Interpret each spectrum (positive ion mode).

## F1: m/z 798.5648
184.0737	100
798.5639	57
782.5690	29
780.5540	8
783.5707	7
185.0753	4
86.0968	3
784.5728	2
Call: Lipid PC 36:4;O (C44H80NO9P, [M+H]+); chains and positions are not fixed. Retention time: 923 s.
Assigned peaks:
184.0737 = C5H15NO4P+
780.5540 = C44H79NO8P+
798.5639 = C44H81NO9P+ precursor

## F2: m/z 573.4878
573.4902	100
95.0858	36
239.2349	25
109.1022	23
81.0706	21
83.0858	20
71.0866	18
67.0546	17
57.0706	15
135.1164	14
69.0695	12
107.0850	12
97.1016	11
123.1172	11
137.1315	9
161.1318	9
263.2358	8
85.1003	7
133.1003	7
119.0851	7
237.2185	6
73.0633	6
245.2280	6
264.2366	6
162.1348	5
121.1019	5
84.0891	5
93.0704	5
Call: Composition C37H65O4+; not identified further. Retention time: 915 s.
Assigned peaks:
57.0706 = C4H9+
67.0546 = C5H7+
69.0695 = C5H9+
81.0706 = C6H9+
83.0858 = C6H11+
85.1003 = C6H13+
93.0704 = C7H9+
95.0858 = C7H11+
97.1016 = C7H13+
107.0850 = C8H11+
119.0851 = C9H11+
121.1019 = C9H13+
123.1172 = C9H15+
133.1003 = C10H13+
135.1164 = C10H15+
161.1318 = C12H17+
573.4902 = C37H65O4+ precursor

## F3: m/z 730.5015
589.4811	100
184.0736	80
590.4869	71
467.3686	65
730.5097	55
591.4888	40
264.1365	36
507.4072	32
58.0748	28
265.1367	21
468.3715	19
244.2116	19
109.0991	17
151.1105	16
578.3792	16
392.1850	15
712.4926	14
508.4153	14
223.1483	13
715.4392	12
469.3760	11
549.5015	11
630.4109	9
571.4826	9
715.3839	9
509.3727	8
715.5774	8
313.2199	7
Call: Unassigned. Retention time: 909 s.

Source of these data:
Source: Tolypocladium inflatum
MS platform: 6545 Q-TOF LC/MS
Preparation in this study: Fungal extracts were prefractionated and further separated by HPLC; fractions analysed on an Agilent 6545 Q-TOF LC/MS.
Data set: Dataset Creation from GNPS Molcular Networking
Keywords: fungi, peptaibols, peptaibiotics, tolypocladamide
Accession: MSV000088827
